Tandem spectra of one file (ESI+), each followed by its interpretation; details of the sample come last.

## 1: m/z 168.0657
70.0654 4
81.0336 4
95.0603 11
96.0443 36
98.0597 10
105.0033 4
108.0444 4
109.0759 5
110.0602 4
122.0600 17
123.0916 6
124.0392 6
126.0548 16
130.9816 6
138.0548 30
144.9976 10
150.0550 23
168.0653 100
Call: Composition C8H10NO3+; not identified further. Retention time: 0.3 min.
Peaks:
- 168.0653 = C8H10NO3+ precursor
- 150.0550 = C8H8NO2+ loss of H2O
- 138.0548 = C7H8NO2+ loss of CH2O
- 126.0548 = C6H8NO2+ loss of C2H2O
- 124.0392 = C6H6NO2+ loss of C2H4O
- 122.0600 = C7H8NO+ loss of CH2O2
- 110.0602 = C6H8NO+ loss of C2H2O2
- 108.0444 = C6H6NO+ loss of C2H4O2
- 98.0597 = C5H8NO+ loss of C3H2O2
- 96.0443 = C5H6NO+ loss of C3H4O2
- 81.0336 = C5H5O+ loss of C3H5NO2
- 70.0654 = C4H8N+ loss of C4H2O3

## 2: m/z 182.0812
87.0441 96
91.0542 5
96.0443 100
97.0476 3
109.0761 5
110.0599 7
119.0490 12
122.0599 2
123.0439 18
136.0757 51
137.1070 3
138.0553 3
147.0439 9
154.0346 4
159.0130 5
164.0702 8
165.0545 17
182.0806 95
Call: Composition C9H12NO3+; not identified further. Retention time: 0.4 min.
Chance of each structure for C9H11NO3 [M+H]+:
- 4-(4-oxo-1-pyridinyl)butanoic acid, O=C(O)CCCn1ccc(=O)cc1: 6%
- 4-(2-oxo-1-pyridinyl)butanoic acid, O=C(O)CCCn1ccccc1=O: 4%
- O=C([O-])CCC[n+]1cccc(O)c1 (in silico): 4%
- something else: 86%
Peaks:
- 182.0806 = C9H12NO3+ precursor
- 165.0545 = C9H9O3+ loss of NH3
- 164.0702 = C9H10NO2+ loss of H2O
- 147.0439 = C9H7O2+ loss of H2O + NH3
- 136.0757 = C8H10NO+ loss of CH2O2
- 123.0439 = C7H7O2+ loss of C2H5NO
- 119.0490 = C8H7O+ loss of CH5NO2
- 110.0599 = C6H8NO+ loss of C3H4O2
- 96.0443 = C5H6NO+ loss of C4H6O2
- 91.0542 = C7H7+ loss of C2H5NO3
- 87.0441 = C4H7O2+ loss of C5H5NO

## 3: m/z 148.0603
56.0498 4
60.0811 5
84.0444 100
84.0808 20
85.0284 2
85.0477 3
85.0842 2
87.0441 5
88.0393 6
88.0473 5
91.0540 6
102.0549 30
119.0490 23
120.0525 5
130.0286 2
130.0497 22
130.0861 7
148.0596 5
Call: Formula C5H9NO4, ion [M+H]+. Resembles glutamic acid (NC(CCC(=O)O)C(=O)O) but not peak for peak; possibly an isomer. Retention time: 0.4 min.
Peaks:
- 148.0596 = C5H10NO4+ precursor
- 130.0497 = C5H8NO3+ loss of H2O
- 102.0549 = C4H8NO2+ loss of CH2O2
- 85.0284 = C4H5O2+ loss of CH5NO2
- 84.0444 = C4H6NO+ loss of CH2O2 + H2O
- 56.0498 = C3H6N+ loss of C2H4O4

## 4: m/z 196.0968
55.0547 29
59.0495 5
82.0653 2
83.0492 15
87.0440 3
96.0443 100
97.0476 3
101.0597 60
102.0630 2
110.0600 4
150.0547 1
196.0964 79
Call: Composition C10H14NO3+; not identified further. Retention time: 0.4 min.
Chance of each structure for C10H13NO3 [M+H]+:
- 5-(4-oxo-1-pyridinyl)pentanoic acid, O=C(O)CCCCn1ccc(=O)cc1: 14%
- O=C([O-])CCCC[n+]1cccc(O)c1 (in silico): 3%
- something else: 83%
Peaks:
- 196.0964 = C10H14NO3+ precursor
- 101.0597 = C5H9O2+ loss of C5H5NO
- 96.0443 = C5H6NO+ loss of C5H8O2
- 83.0492 = C5H7O+ loss of C5H7NO2
- 59.0495 = C3H7O+ loss of C7H7NO2
- 55.0547 = C4H7+ loss of C6H7NO3

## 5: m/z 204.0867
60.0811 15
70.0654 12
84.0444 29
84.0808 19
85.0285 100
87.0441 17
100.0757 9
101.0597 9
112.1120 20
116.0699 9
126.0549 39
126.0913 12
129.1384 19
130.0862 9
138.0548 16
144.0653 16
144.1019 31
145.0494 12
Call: Composition C8H14NO5+; not identified further. Retention time: 0.4 min.
Peaks:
- 145.0494 = C6H9O4+ loss of C2H5NO
- 144.0653 = C6H10NO3+ loss of C2H4O2
- 138.0548 = C7H8NO2+ loss of CH6O3
- 130.0862 = C6H12NO2+ loss of C2H2O3
- 126.0913 = C7H12NO+ loss of CH2O4
- 126.0549 = C6H8NO2+ loss of C2H6O3
- 116.0699 = C5H10NO2+ loss of C3H4O3
- 101.0597 = C5H9O2+ loss of C3H5NO3
- 100.0757 = C5H10NO+ loss of C3H4O4
- 87.0441 = C4H7O2+ loss of C4H7NO3
- 85.0285 = C4H5O2+ loss of C4H9NO3
- 84.0808 = C5H10N+ loss of C3H4O5
- 84.0444 = C4H6NO+ loss of C4H8O4
- 70.0654 = C4H8N+ loss of C4H6O5
- 60.0811 = C3H10N+ loss of C5H4O5

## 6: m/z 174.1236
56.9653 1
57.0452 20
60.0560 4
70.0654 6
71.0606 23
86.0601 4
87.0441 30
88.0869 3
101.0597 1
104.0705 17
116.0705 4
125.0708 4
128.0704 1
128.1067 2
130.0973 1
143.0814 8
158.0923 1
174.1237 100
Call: C7H16N3O2+; most likely C7H15N3O2 as [M+H]+. No structure assigned. Retention time: 0.4 min.
Chance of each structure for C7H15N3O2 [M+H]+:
- CN=C(NC)NCCCC(=O)O (in silico): 21%
- something else: 79%
Peaks:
- 174.1237 = C7H16N3O2+ precursor
- 143.0814 = C6H11N2O2+ loss of CH5N
- 130.0973 = C5H12N3O+ loss of C2H4O
- 125.0708 = C6H9N2O+ loss of CH7NO
- 116.0705 = C5H10NO2+ loss of C2H6N2
- 104.0705 = C4H10NO2+ loss of C3H6N2
- 101.0597 = C5H9O2+ loss of C2H7N3
- 88.0869 = C3H10N3+ loss of C4H6O2
- 87.0441 = C4H7O2+ loss of C3H9N3
- 86.0601 = C4H8NO+ loss of C3H8N2O
- 71.0606 = C3H7N2+ loss of C4H9NO2
- 70.0654 = C4H8N+ loss of C3H8N2O2
- 57.0452 = C2H5N2+ loss of C5H11NO2

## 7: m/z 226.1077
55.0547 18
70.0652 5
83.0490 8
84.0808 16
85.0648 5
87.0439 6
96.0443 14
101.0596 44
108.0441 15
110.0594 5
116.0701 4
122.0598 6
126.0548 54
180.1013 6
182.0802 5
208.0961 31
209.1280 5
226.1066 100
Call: C11H16NO4+; most likely C11H15NO4 as [M+H]+. No structure assigned. Retention time: 0.4 min.
Peaks:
- 226.1066 = C11H16NO4+ precursor
- 208.0961 = C11H14NO3+ loss of H2O
- 182.0802 = C9H12NO3+ loss of C2H4O
- 180.1013 = C10H14NO2+ loss of CH2O2
- 126.0548 = C6H8NO2+ loss of C5H8O2
- 122.0598 = C7H8NO+ loss of C4H8O3
- 116.0701 = C5H10NO2+ loss of C6H6O2
- 110.0594 = C6H8NO+ loss of C5H8O3
- 108.0441 = C6H6NO+ loss of C5H10O3
- 101.0596 = C5H9O2+ loss of C6H7NO2
- 96.0443 = C5H6NO+ loss of C6H10O3
- 87.0439 = C4H7O2+ loss of C7H9NO2
- 85.0648 = C5H9O+ loss of C6H7NO3
- 84.0808 = C5H10N+ loss of C6H6O4
- 83.0490 = C5H7O+ loss of C6H9NO3
- 70.0652 = C4H8N+ loss of C7H8O4
- 55.0547 = C4H7+ loss of C7H9NO4

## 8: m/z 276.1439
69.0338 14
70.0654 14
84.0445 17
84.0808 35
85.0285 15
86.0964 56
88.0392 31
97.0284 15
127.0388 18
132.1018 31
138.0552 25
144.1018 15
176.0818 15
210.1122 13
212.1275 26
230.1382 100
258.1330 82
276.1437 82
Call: Composition C12H22NO6+; not identified further. Class: Carboxylic acids and derivatives. Retention time: 0.4 min.
Chance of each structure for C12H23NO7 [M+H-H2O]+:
- CC(C)CC(NCC(=O)C(O)C(O)C(O)CO)C(=O)O: 15%
- something else: 85%
Peaks:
- 276.1437 = C12H22NO6+ precursor
- 258.1330 = C12H20NO5+ loss of H2O
- 230.1382 = C11H20NO4+ loss of CH2O2
- 212.1275 = C11H18NO3+ loss of CH2O2 + H2O
- 210.1122 = C11H16NO3+ loss of CH6O3
- 144.1018 = C7H14NO2+ loss of C5H8O4
- 138.0552 = C7H8NO2+ loss of C5H14O4
- 132.1018 = C6H14NO2+ loss of C6H8O4
- 127.0388 = C6H7O3+ loss of C6H15NO3
- 97.0284 = C5H5O2+ loss of C7H17NO4
- 88.0392 = C3H6NO2+ loss of C9H16O4
- 86.0964 = C5H12N+ loss of C7H10O6
- 85.0285 = C4H5O2+ loss of C8H17NO4
- 84.0808 = C5H10N+ loss of C7H12O6
- 84.0445 = C4H6NO+ loss of C8H16O5
- 70.0654 = C4H8N+
- 69.0338 = C4H5O+

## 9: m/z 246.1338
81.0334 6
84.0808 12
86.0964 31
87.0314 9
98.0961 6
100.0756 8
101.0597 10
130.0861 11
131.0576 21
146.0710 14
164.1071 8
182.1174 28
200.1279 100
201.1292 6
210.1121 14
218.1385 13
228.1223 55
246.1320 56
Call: Composition C11H20NO5+; not identified further. Class: Carboxylic acids and derivatives. Retention time: 0.4 min.
Peaks:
- 246.1320 = C11H20NO5+ precursor
- 228.1223 = C11H18NO4+ loss of H2O
- 218.1385 = C10H20NO4+ loss of CO
- 210.1121 = C11H16NO3+ loss of 2 H2O
- 200.1279 = C10H18NO3+ loss of CH2O2
- 182.1174 = C10H16NO2+ loss of CH2O2 + H2O
- 164.1071 = C10H14NO+ loss of CH6O4
- 130.0861 = C6H12NO2+ loss of C5H8O3
- 101.0597 = C5H9O2+ loss of C6H11NO3
- 100.0756 = C5H10NO+ loss of C6H10O4
- 98.0961 = C6H12N+ loss of C5H8O5
- 86.0964 = C5H12N+ loss of C6H8O5
- 84.0808 = C5H10N+ loss of C6H10O5
- 81.0334 = C5H5O+ loss of C6H15NO4

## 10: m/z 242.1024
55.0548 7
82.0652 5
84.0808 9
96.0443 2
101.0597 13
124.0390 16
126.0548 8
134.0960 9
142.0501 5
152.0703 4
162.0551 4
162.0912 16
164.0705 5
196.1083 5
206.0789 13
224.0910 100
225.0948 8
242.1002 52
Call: No annotation. Retention time: 0.4 min.

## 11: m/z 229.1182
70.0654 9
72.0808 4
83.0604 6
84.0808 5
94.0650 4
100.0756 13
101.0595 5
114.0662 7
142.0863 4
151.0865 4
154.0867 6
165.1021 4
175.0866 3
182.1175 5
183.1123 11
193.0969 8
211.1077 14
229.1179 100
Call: Composition C10H17N2O4+; not identified further. Retention time: 0.4 min.
Peaks:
- 229.1179 = C10H17N2O4+ precursor
- 211.1077 = C10H15N2O3+ loss of H2O
- 193.0969 = C10H13N2O2+ loss of 2 H2O
- 183.1123 = C9H15N2O2+ loss of CH2O2
- 175.0866 = C10H11N2O+ loss of 3 H2O
- 165.1021 = C9H13N2O+ loss of CH2O2 + H2O
- 154.0867 = C8H12NO2+ loss of C2H5NO2
- 151.0865 = C8H11N2O+ loss of C2H6O3
- 142.0863 = C7H12NO2+ loss of C3H5NO2
- 101.0595 = C5H9O2+ loss of C5H8N2O2
- 100.0756 = C5H10NO+ loss of C5H7NO3
- 94.0650 = C6H8N+ loss of C4H9NO4
- 84.0808 = C5H10N+ loss of C5H7NO4
- 83.0604 = C4H7N2+ loss of C6H10O4
- 72.0808 = C4H10N+ loss of C6H7NO4
- 70.0654 = C4H8N+ loss of C6H9NO4

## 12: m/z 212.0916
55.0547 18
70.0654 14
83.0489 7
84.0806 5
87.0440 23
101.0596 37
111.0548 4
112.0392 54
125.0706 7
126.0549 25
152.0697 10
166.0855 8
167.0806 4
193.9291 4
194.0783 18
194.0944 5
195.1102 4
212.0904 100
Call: C10H14NO4+; most likely C10H13NO4 as [M+H]+. No structure assigned. Retention time: 0.4 min.
Peaks:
- 212.0904 = C10H14NO4+ precursor
- 166.0855 = C9H12NO2+ loss of CH2O2
- 152.0697 = C8H10NO2+ loss of C2H4O2
- 126.0549 = C6H8NO2+ loss of C4H6O2
- 112.0392 = C5H6NO2+ loss of C5H8O2
- 101.0596 = C5H9O2+ loss of C5H5NO2
- 87.0440 = C4H7O2+ loss of C6H7NO2
- 84.0806 = C5H10N+ loss of C5H4O4
- 83.0489 = C5H7O+ loss of C5H7NO3
- 70.0654 = C4H8N+ loss of C6H6O4
- 55.0547 = C4H7+ loss of C6H7NO4

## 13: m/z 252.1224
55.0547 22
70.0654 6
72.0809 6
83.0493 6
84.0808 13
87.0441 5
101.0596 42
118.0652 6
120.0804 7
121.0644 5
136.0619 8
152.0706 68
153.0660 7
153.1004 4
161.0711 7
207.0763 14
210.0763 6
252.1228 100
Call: Composition C13H18NO4+; not identified further. Retention time: 0.4 min.
Peaks:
- 252.1228 = C13H18NO4+ precursor
- 210.0763 = C10H12NO4+ loss of C3H6
- 152.0706 = C8H10NO2+ loss of C5H8O2
- 121.0644 = C8H9O+ loss of C5H9NO3
- 120.0804 = C8H10N+ loss of C5H8O4
- 118.0652 = C8H8N+ loss of C5H10O4
- 101.0596 = C5H9O2+ loss of C8H9NO2
- 87.0441 = C4H7O2+ loss of C9H11NO2
- 84.0808 = C5H10N+ loss of C8H8O4
- 83.0493 = C5H7O+ loss of C8H11NO3
- 72.0809 = C4H10N+ loss of C9H8O4
- 70.0654 = C4H8N+ loss of C9H10O4
- 55.0547 = C4H7+ loss of C9H11NO4

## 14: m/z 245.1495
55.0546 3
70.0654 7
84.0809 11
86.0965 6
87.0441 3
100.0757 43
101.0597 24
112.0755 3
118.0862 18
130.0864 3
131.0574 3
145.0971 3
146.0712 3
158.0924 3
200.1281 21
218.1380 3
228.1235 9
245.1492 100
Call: Composition C11H21N2O4+; not identified further. Class: Carboxylic acids and derivatives. Retention time: 0.5 min.
Peaks:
- 245.1492 = C11H21N2O4+ precursor
- 228.1235 = C11H18NO4+ loss of NH3
- 218.1380 = C10H20NO4+ loss of HCN
- 200.1281 = C10H18NO3+ loss of CH3NO
- 145.0971 = C6H13N2O2+ loss of C5H8O2
- 130.0864 = C6H12NO2+ loss of C5H9NO2
- 118.0862 = C5H12NO2+ loss of C6H9NO2
- 112.0755 = C6H10NO+ loss of C5H11NO3
- 101.0597 = C5H9O2+ loss of C6H12N2O2
- 100.0757 = C5H10NO+ loss of C6H11NO3
- 87.0441 = C4H7O2+ loss of C7H14N2O2
- 86.0965 = C5H12N+ loss of C6H9NO4
- 84.0809 = C5H10N+ loss of C6H11NO4
- 70.0654 = C4H8N+ loss of C7H13NO4
- 55.0546 = C4H7+ loss of C7H14N2O4

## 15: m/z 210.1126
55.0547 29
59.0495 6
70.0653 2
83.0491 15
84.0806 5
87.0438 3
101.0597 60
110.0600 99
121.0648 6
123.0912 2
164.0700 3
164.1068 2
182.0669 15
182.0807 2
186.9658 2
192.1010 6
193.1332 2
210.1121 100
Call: Composition C11H16NO3+; not identified further. Retention time: 0.5 min.
Chance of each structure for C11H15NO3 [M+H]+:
- 5-(4-methyl-2-oxo-1-pyridinyl)pentanoic acid, Cc1ccn(CCCCC(=O)O)c(=O)c1: 6%
- 5-(3-methyl-2-oxo-1-pyridinyl)pentanoic acid, Cc1cccn(CCCCC(=O)O)c1=O: 4%
- something else: 90%
Peaks:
- 210.1121 = C11H16NO3+ precursor
- 192.1010 = C11H14NO2+ loss of H2O
- 121.0648 = C8H9O+ loss of C3H7NO2
- 110.0600 = C6H8NO+ loss of C5H8O2
- 101.0597 = C5H9O2+ loss of C6H7NO
- 84.0806 = C5H10N+ loss of C6H6O3
- 83.0491 = C5H7O+ loss of C6H9NO2
- 59.0495 = C3H7O+ loss of C8H9NO2
- 55.0547 = C4H7+ loss of C7H9NO3

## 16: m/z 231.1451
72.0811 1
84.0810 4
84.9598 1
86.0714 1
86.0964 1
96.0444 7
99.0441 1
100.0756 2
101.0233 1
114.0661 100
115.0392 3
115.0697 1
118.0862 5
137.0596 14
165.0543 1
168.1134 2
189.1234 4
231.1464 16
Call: C9H19N4O3+; most likely C9H18N4O3 as [M+H]+. No structure assigned. Retention time: 0.5 min.
Chance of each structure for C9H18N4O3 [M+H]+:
- CC(C)C(NC(=O)CN(C)C(=N)N)C(=O)O: 39%
- CC(NC(=N)N)C(=O)NC(C(=O)O)C(C)C (in silico): 7%
- something else: 54%
Peaks:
- 231.1464 = C9H19N4O3+ precursor
- 189.1234 = C8H17N2O3+ loss of CH2N2
- 118.0862 = C5H12NO2+ loss of C4H7N3O
- 114.0661 = C4H8N3O+ loss of C5H11NO2
- 96.0444 = C5H6NO+ loss of C4H13N3O2

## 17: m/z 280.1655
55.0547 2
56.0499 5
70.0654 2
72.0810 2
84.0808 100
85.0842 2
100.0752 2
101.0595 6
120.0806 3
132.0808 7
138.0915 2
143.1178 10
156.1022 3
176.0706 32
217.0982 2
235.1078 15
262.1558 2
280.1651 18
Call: Composition C14H22N3O3+; not identified further. Retention time: 0.5 min.
Peaks:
- 280.1651 = C14H22N3O3+ precursor
- 235.1078 = C12H15N2O3+ loss of C2H7N
- 176.0706 = C10H10NO2+ loss of C4H12N2O
- 143.1178 = C7H15N2O+ loss of C7H7NO2
- 132.0808 = C9H10N+ loss of C5H12N2O3
- 101.0595 = C5H9O2+ loss of C9H13N3O
- 84.0808 = C5H10N+ loss of C9H12N2O3
- 56.0499 = C3H6N+

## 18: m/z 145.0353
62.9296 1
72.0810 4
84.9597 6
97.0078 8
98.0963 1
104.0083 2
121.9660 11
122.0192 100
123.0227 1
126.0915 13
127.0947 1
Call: Unassigned. Retention time: 0.6 min.

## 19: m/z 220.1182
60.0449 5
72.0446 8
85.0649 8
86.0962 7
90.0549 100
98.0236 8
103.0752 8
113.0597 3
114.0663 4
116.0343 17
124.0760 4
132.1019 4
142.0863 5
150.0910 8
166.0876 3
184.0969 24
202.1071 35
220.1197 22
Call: Neutral formula C9H17NO5 ([M+H]+); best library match pantothenic acid, SMILES CC(C)(CO)C(O)C(=O)NCCC(=O)O. Belongs to Organic oxygen compounds > Organooxygen compounds. Retention time: 0.6 min.
Peaks:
- 220.1197 = C9H18NO5+ precursor
- 202.1071 = C9H16NO4+ loss of H2O
- 184.0969 = C9H14NO3+ loss of 2 H2O
- 142.0863 = C7H12NO2+ loss of C2H6O3
- 124.0760 = C7H10NO+ loss of C2H8O4
- 116.0343 = C4H6NO3+ from *C(=O)NCCC(=O)O
- 113.0597 = C6H9O2+ loss of C3H9NO3
- 103.0752 = C5H11O2+ from *C(O)C(C)(C)CO
- 98.0236 = C4H4NO2+ loss of C5H14O3
- 90.0549 = C3H8NO2+ loss of C6H10O3
- 86.0962 = C5H12N+ loss of C4H6O5
- 85.0649 = C5H9O+ loss of C4H9NO4
- 72.0446 = C3H6NO+ loss of C6H12O4

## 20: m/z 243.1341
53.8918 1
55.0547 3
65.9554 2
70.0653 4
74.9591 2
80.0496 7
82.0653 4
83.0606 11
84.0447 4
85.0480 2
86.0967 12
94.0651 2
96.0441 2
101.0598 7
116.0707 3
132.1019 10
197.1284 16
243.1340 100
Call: Composition C11H19N2O4+; not identified further. Class: Carboxylic acids and derivatives. Retention time: 0.6 min.
Peaks:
- 243.1340 = C11H19N2O4+ precursor
- 197.1284 = C10H17N2O2+ loss of CH2O2
- 132.1019 = C6H14NO2+ loss of C5H5NO2
- 116.0707 = C5H10NO2+ loss of C6H9NO2
- 101.0598 = C5H9O2+ loss of C6H10N2O2
- 96.0441 = C5H6NO+ loss of C6H13NO3
- 94.0651 = C6H8N+ loss of C5H11NO4
- 86.0967 = C5H12N+ loss of C6H7NO4
- 84.0447 = C4H6NO+ loss of C7H13NO3
- 83.0606 = C4H7N2+ loss of C7H12O4
- 82.0653 = C5H8N+ loss of C6H11NO4
- 80.0496 = C5H6N+ loss of C6H13NO4
- 70.0653 = C4H8N+ loss of C7H11NO4
- 55.0547 = C4H7+ loss of C7H12N2O4

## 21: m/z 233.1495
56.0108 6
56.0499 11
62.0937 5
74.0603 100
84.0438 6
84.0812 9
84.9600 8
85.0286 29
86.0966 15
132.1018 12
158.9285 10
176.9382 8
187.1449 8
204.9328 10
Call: C10H21N2O4+; most likely C10H20N2O4 as [M+H]+. No structure assigned. Retention time: 0.6 min.
Peaks:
- 187.1449 = C9H19N2O2+ loss of CH2O2
- 132.1018 = C6H14NO2+ loss of C4H7NO2
- 86.0966 = C5H12N+ loss of C5H9NO4
- 85.0286 = C4H5O2+ loss of C6H16N2O2
- 84.0812 = C5H10N+ loss of C5H11NO4
- 84.0438 = C4H6NO+ loss of C6H15NO3
- 74.0603 = C3H8NO+ loss of C7H13NO3
- 56.0499 = C3H6N+ loss of C7H15NO4

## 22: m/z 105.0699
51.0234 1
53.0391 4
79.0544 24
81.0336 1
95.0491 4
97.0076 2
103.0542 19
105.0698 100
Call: Composition C8H9+; not identified further. Retention time: 0.6 min.
Peaks:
- 105.0698 = C8H9+ precursor
- 79.0544 = C6H7+ loss of C2H2
- 53.0391 = C4H5+ loss of C4H4

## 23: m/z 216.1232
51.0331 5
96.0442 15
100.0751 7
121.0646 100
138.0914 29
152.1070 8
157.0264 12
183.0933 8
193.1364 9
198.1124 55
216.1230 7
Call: C10H18NO4+; most likely C10H17NO4 as [M+H]+. No structure assigned. Retention time: 0.6 min.
Peaks:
- 216.1230 = C10H18NO4+ precursor
- 198.1124 = C10H16NO3+ loss of H2O
- 152.1070 = C9H14NO+ loss of CH2O2 + H2O
- 138.0914 = C8H12NO+ loss of C2H6O3
- 121.0646 = C8H9O+ loss of C2H9NO3
- 100.0751 = C5H10NO+ loss of C5H8O3
- 96.0442 = C5H6NO+ loss of C5H12O3

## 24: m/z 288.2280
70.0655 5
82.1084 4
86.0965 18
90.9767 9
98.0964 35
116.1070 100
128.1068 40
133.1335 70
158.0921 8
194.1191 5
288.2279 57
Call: C14H30N3O3+; most likely C14H29N3O3 as [M+H]+. No structure assigned. Class: Carboxylic acids and derivatives. Retention time: 0.7 min.
Peaks:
- 288.2279 = C14H30N3O3+ precursor
- 158.0921 = C6H12N3O2+ loss of C8H18O
- 133.1335 = C6H17N2O+ loss of C8H13NO2
- 128.1068 = C7H14NO+ loss of C7H16N2O2
- 116.1070 = C6H14NO+ loss of C8H16N2O2
- 98.0964 = C6H12N+ loss of C8H18N2O3
- 86.0965 = C5H12N+
- 70.0655 = C4H8N+

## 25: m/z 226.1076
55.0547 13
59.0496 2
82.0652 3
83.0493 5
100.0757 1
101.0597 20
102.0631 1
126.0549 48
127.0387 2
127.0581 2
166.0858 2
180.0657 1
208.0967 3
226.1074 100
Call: C11H16NO4+; most likely C11H15NO4 as [M+H]+. No structure assigned. Retention time: 0.7 min.
Chance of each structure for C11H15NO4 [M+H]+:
- 5-(3-hydroxy-2-methyl-4-oxo-1-pyridinyl)pentanoic acid, Cc1c(O)c(=O)ccn1CCCCC(=O)O: 17%
- Cc1cc(O)cc(=O)n1CCCCC(=O)O (in silico): 6%
- something else: 77%
Peaks:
- 226.1074 = C11H16NO4+ precursor
- 208.0967 = C11H14NO3+ loss of H2O
- 127.0387 = C6H7O3+ loss of C5H9NO
- 126.0549 = C6H8NO2+ loss of C5H8O2
- 101.0597 = C5H9O2+ loss of C6H7NO2
- 83.0493 = C5H7O+ loss of C6H9NO3
- 82.0652 = C5H8N+ loss of C6H8O4
- 59.0496 = C3H7O+ loss of C8H9NO3
- 55.0547 = C4H7+ loss of C7H9NO4

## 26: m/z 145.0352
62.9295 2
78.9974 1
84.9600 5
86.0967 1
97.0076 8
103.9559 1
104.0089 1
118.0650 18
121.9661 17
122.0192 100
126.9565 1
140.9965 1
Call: No confident match or formula. Retention time: 0.9 min.

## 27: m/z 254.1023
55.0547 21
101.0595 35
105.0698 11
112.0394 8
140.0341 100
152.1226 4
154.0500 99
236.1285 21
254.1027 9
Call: C12H16NO5+; most likely C12H15NO5 as [M+H]+. No structure assigned. Retention time: 1.0 min.
Peaks:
- 254.1027 = C12H16NO5+ precursor
- 154.0500 = C7H8NO3+ loss of C5H8O2
- 140.0341 = C6H6NO3+ loss of C6H10O2
- 112.0394 = C5H6NO2+ loss of C7H10O3
- 105.0698 = C8H9+ loss of C4H7NO5
- 101.0595 = C5H9O2+ loss of C7H7NO3
- 55.0547 = C4H7+ loss of C8H9NO5

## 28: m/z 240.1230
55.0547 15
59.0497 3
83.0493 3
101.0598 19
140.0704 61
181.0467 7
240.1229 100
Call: Composition C12H18NO4+; not identified further. Retention time: 1.2 min.
Chance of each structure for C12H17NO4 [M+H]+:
- CCc1c(O)c(=O)ccn1CCCCC(=O)O (in silico): 17%
- something else: 83%
Peaks:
- 240.1229 = C12H18NO4+ precursor
- 140.0704 = C7H10NO2+ loss of C5H8O2
- 101.0598 = C5H9O2+ loss of C7H9NO2
- 83.0493 = C5H7O+ loss of C7H11NO3
- 59.0497 = C3H7O+ loss of C9H11NO3
- 55.0547 = C4H7+ loss of C8H11NO4

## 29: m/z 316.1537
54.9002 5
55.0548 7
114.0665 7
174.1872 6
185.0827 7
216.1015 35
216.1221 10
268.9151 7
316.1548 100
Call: Composition C18H22NO4+; not identified further. Retention time: 1.3 min.
Peaks:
- 316.1548 = C18H22NO4+ precursor
- 216.1221 = C10H18NO4+ loss of C8H4
- 216.1015 = C13H14NO2+ loss of C5H8O2
- 185.0827 = C12H11NO+•
- 55.0548 = C4H7+

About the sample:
Source: Rattus
Instrument: Q Exactive
Preparation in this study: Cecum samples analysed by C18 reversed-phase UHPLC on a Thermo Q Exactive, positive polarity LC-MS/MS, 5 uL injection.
Material: cecum
Method: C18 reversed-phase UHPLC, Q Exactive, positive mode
Title: SEED - Rat Cecum
Keywords: SEED, CMI, rat, cecum
Repository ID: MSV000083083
